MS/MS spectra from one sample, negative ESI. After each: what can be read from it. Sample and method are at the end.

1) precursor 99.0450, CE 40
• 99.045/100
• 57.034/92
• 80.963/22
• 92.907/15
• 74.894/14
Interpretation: Ion C5H7O2-, likely [M-H]- of C5H8O2; structure open. (p = 0.91). tR 924 s.
Annotated peaks: 57.034 C3H5O- (loss of C2H2O); 99.045 C5H7O2- precursor
Ranked candidates for C5H8O2 [M-H]-: 4-hydroxy-3-penten-2-one, CC(=O)C=C(C)O 0.15; Acetylacetone, CC(=O)CC(C)=O 0.08; CCC(=O)C(C)=O 0.03; none of these 0.74

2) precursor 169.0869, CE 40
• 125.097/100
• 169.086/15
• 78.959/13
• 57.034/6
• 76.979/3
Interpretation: Ion C9H13O3-, likely [M-H]- of C9H14O3; structure open. (p = 0.93). tR 913 s.
Annotated peaks: 57.034 C3H5O-; 125.097 C8H13O- (loss of CO2); 169.086 C9H13O3- precursor

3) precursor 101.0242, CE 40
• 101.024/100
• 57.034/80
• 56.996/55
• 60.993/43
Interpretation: Ion formula C4H5O3-; adduct and structure open. (p = 0.99). tR 928 s.
Annotated peaks: 57.034 C3H5O- (loss of CO2); 60.993 CHO3- (loss of C3H4); 101.024 C4H5O3- precursor

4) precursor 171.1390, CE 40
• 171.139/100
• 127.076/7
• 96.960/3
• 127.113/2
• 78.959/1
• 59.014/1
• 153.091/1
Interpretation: Ion C10H19O2-, likely [M-H]- of C10H20O2; structure open. (p = 0.99). tR 915 s.
Annotated peaks: 59.014 C2H3O2-; 127.076 C7H11O2- (loss of C3H8); 127.113 C8H15O- (loss of C2H4O); 171.139 C10H19O2- precursor

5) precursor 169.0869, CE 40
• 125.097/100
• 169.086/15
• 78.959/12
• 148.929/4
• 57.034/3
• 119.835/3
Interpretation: Ion C9H13O3-, likely [M-H]- of C9H14O3; structure open. (p = 0.93). tR 924 s.
Annotated peaks: 125.097 C8H13O- (loss of CO2); 169.086 C9H13O3- precursor

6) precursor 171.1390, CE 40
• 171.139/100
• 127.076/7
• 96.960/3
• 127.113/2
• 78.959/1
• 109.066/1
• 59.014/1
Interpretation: Ion C10H19O2-, likely [M-H]- of C10H20O2; structure open. (p = 0.99). tR 926 s.
Annotated peaks: 59.014 C2H3O2-; 109.066 C7H9O- (loss of C3H10O); 127.076 C7H11O2- (loss of C3H8); 127.113 C8H15O- (loss of C2H4O); 171.139 C10H19O2- precursor

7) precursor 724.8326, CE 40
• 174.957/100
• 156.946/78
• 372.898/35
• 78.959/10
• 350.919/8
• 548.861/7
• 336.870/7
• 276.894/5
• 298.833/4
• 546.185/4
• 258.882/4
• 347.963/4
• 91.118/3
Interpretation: Unassigned. tR 917 s.

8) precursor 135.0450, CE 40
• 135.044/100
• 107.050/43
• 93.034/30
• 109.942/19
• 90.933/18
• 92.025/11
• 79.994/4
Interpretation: Ion C8H7O2-, likely [M-H]- of C8H8O2; structure open. Class: Benzene and substituted derivatives. (p = 0.99). tR 919 s.
Annotated peaks: 93.034 C6H5O- (loss of C2H2O); 107.050 C7H7O- (loss of CO); 135.044 C8H7O2- precursor
Ranked candidates for C8H8O2 [M-H]-: Phenylacetic acid, O=C(O)Cc1ccccc1 0.14; 2-Hydroxyacetophenone, O=C(CO)c1ccccc1 0.14; 2'-Hydroxyacetophenone, CC(=O)c1ccccc1O 0.06; 3-Hydroxyacetophenone, CC(=O)c1cccc(O)c1 0.04; Methyl benzoate, COC(=O)c1ccccc1 0.03; none of these 0.59

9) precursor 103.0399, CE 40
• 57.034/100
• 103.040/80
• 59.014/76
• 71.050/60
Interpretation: Ion formula C4H7O3-; adduct and structure open. (p = 1.00). tR 918 s.
Annotated peaks: 57.034 C3H5O- (loss of CH2O2); 59.014 C2H3O2- (loss of C2H4O); 103.040 C4H7O3- precursor

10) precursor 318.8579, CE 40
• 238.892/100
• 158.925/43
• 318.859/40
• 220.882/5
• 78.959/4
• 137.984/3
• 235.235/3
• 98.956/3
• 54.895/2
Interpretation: No confident match or formula. tR 917 s.

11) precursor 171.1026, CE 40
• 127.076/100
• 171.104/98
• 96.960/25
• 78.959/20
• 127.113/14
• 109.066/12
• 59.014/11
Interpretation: Ion formula C9H15O3-; adduct and structure open. (p = 0.99). tR 927 s.
Annotated peaks: 59.014 C2H3O2-; 109.066 C7H9O- (loss of C2H6O2); 127.076 C7H11O2- (loss of C2H4O); 127.113 C8H15O- (loss of CO2); 171.104 C9H15O3- precursor

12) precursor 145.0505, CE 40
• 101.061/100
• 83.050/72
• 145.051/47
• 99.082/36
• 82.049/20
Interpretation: Ion formula C6H9O4-; adduct and structure open. Class: Fatty Acyls. (p = 1.00). tR 923 s.
Annotated peaks: 83.050 C5H7O- (loss of CH2O3); 101.061 C5H9O2- (loss of CO2); 145.051 C6H9O4- precursor

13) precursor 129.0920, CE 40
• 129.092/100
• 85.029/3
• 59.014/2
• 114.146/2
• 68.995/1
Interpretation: Ion C7H13O2-, likely [M-H]- of C7H14O2; structure open. Class: Fatty Acyls. (p = 0.97). tR 912 s.
Annotated peaks: 59.014 C2H3O2- (loss of C5H10); 85.029 C4H5O2- (loss of C3H8); 129.092 C7H13O2- precursor
Ranked candidates for C7H14O2 [M-H]-: 3,4-dimethyl valeric acid, CC(C)C(C)CC(=O)O 0.06; 2,2-Dimethylpentanoic acid, CCCC(C)(C)C(=O)O 0.06; CCCC(C)CC(=O)O 0.04; none of these 0.84

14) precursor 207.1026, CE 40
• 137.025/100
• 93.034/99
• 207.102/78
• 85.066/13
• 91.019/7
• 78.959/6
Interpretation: Ion C12H15O3-, likely [M-H]- of C12H16O3; structure open. Class: Benzene and substituted derivatives. (p = 1.00). tR 920 s.
Annotated peaks: 85.066 C5H9O-; 93.034 C6H5O-; 137.025 C7H5O3- (loss of C5H10); 207.102 C12H15O3- precursor
Ranked candidates for C12H16O3 [M-H]-: Isoamyl salicylate, CC(C)CCOC(=O)c1ccccc1O 0.32; Amyl salicylate, CCCCCOC(=O)c1ccccc1O 0.21; 2-methylbutyl 2-hydroxybenzoate, CCC(C)COC(=O)c1ccccc1O 0.04; none of these 0.43

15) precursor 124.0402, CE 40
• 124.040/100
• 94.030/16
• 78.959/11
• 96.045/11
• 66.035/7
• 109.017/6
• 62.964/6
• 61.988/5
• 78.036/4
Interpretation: Ion formula C6H6NO2-; adduct and structure open. (p = 1.00). tR 924 s.
Annotated peaks: 66.035 C4H4N- (loss of C2H2O2); 78.036 C5H4N- (loss of CH2O2); 94.030 C5H4NO- (loss of CH2O); 96.045 C5H6NO- (loss of CO); 109.017 C5H3NO2-•; 124.040 C6H6NO2- precursor

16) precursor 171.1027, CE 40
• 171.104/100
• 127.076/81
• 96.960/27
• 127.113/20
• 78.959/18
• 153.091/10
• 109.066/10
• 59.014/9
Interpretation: Ion formula C9H15O3-; adduct and structure open. (p = 0.99). tR 916 s.
Annotated peaks: 59.014 C2H3O2-; 109.066 C7H9O- (loss of C2H6O2); 127.076 C7H11O2- (loss of C2H4O); 127.113 C8H15O- (loss of CO2); 171.104 C9H15O3- precursor

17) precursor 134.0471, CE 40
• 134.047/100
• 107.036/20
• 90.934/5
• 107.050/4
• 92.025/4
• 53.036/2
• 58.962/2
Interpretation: Ion formula C5H4N5-; adduct and structure open. (p = 1.00). tR 912 s.
Annotated peaks: 92.025 C4H2N3- (loss of CH2N2); 107.036 C4H3N4- (loss of HCN); 134.047 C5H4N5- precursor

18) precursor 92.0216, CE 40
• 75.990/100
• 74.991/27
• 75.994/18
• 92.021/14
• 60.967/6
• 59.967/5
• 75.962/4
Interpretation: Unknown. tR 923 s.

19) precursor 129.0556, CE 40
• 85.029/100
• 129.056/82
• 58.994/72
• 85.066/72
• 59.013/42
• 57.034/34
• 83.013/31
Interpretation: Ion formula C6H9O3-; adduct and structure open. (p = 1.00). tR 928 s.
Annotated peaks: 57.034 C3H5O- (loss of C3H4O2); 59.013 C2H3O2- (loss of C4H6O); 83.013 C4H3O2- (loss of C2H6O); 85.029 C4H5O2- (loss of C2H4O); 85.066 C5H9O- (loss of CO2); 129.056 C6H9O3- precursor

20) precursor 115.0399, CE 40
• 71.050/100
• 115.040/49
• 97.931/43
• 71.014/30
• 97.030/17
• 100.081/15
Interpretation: Ion C5H7O3-, likely [M-H]- of C5H8O3; structure open. (p = 0.96). tR 920 s.
Annotated peaks: 71.014 C3H3O2- (loss of C2H4O); 71.050 C4H7O- (loss of CO2); 97.030 C5H5O2- (loss of H2O); 115.040 C5H7O3- precursor
Ranked candidates for C5H8O3 [M-H]-: Levulinic acid, CC(=O)CCC(=O)O 0.37; 5-oxopentanoate, O=CCCCC(=O)O 0.10; 2-Methylacetoacetic acid, CC(=O)C(C)C(=O)O 0.04; none of these 0.49

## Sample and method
Acquired on: Thermo Q Exactive HF-X Orbitrap
This injection: run type: pooled QC; method: data-dependent MS/MS, negative mode; material: Brain; chromatography: HILIC; SeQuant ZIC- pHILIC (150 x 2.1mm,5um)
Project: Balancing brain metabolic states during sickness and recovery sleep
